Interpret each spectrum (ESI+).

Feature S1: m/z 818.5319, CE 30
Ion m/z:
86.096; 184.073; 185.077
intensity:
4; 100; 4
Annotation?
[M+H]+ of PC 38:8;O, C46H76NO9P. Eluted at 4.3 min.
Annotated peaks: m/z 86.096 C5H12N+ | m/z 184.073 C5H15NO4P+

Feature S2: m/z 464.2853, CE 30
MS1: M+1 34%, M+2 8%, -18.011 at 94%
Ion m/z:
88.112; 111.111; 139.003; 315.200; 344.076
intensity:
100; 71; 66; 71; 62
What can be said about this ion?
No confident match or formula. Eluted at 4.4 min.

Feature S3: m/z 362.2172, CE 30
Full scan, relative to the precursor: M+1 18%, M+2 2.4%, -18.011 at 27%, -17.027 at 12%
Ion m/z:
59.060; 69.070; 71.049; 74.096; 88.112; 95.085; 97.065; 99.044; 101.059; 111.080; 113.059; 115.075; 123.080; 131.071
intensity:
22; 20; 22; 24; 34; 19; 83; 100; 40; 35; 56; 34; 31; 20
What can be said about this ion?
Ion formula C17H32NO7+; adduct and structure open. Eluted at 4.4 min.
Annotated peaks: m/z 69.070 C5H9+ | m/z 71.049 C4H7O+ | m/z 95.085 C7H11+ | m/z 97.065 C6H9O+ | m/z 99.044 C5H7O2+ | m/z 101.059 C5H9O2+ | m/z 111.080 C7H11O+ | m/z 113.059 C6H9O2+ | m/z 115.075 C6H11O2+ | m/z 123.080 C8H11O+ | m/z 131.071 C6H11O3+

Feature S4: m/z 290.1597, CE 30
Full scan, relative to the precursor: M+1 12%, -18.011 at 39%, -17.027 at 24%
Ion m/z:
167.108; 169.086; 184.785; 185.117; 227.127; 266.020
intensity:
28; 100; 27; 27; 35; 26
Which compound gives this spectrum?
Likely formula C13H20O6 ([M+NH4]+, ion C13H24NO6+). Eluted at 4.4 min.
Annotated peaks: m/z 169.086 C9H13O3+ | m/z 185.117 C10H17O3+ | m/z 227.127 C12H19O4+ (CH5NO2 lost)

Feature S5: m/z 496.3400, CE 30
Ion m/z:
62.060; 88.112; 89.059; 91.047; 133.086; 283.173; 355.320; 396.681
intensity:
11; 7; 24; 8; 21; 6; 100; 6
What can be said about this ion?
Ion formula C24H51NO7P+; adduct and structure open. Eluted at 4.4 min.
Annotated peaks: m/z 62.060 C2H8NO+ | m/z 88.112 C5H14N+ | m/z 355.320 C22H43O3+

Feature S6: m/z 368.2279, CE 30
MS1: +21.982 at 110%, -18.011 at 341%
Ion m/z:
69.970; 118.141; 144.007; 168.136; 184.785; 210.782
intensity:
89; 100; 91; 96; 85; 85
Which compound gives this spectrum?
Not annotated. Eluted at 4.4 min.

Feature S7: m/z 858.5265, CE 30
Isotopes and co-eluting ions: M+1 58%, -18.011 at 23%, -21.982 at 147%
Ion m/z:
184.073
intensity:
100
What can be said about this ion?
Ion formula C46H78NNaO10P+; adduct and structure open. This ion alone may not settle the call. Eluted at 4.4 min.

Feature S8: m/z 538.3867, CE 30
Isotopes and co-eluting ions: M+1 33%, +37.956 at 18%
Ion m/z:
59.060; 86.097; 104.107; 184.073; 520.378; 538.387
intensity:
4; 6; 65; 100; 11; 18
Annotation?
Lipid: LPC 19:0 (C27H56NO7P, [M+H]+). Eluted at 4.4 min.
Annotated peaks: m/z 86.097 C5H12N+ | m/z 104.107 C5H14NO+ | m/z 184.073 C5H15NO4P+ | m/z 538.387 C27H57NO7P+ precursor

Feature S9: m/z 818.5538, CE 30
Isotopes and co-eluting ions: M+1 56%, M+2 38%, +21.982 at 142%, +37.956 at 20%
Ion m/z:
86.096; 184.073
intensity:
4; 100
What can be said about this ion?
Not annotated. Eluted at 4.4 min.

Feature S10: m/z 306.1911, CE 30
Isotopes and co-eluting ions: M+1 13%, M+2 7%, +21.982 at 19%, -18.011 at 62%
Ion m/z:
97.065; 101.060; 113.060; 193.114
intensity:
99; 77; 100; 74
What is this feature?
Ion formula C14H28NO6+; adduct and structure open. Eluted at 4.4 min.
Annotated peaks: m/z 97.065 C6H9O+ | m/z 101.060 C5H9O2+ | m/z 113.060 C6H9O2+

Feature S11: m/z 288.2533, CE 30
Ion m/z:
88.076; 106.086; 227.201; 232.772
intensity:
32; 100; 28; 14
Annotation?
[M+H]+ of C16H33NO3: Lauryl diethanolamide, CCCCCCCCCCCC(=O)N(CCO)CCO, or an isomer much like it. Eluted at 4.4 min.
Chance of each structure for C16H33NO3 [M+H]+: Lauryl diethanolamide, CCCCCCCCCCCC(=O)N(CCO)CCO, p=0.16 | something else, p=0.84
Annotated peaks: m/z 88.076 C4H10NO+ | m/z 106.086 C4H12NO2+

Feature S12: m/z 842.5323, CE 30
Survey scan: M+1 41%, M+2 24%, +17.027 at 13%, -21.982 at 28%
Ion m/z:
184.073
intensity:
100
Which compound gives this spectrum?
Ion formula C46H78NNaO9P+; adduct and structure open. This ion alone may not settle the call. Eluted at 4.5 min.

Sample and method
Mass spectrometer: Thermo Orbitrap ID-X Tribrid
Study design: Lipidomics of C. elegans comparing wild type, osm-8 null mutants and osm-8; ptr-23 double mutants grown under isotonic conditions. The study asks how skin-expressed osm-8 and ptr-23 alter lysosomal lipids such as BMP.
Run type: pooled QC
Method: positive mode lipidomics, C18
Run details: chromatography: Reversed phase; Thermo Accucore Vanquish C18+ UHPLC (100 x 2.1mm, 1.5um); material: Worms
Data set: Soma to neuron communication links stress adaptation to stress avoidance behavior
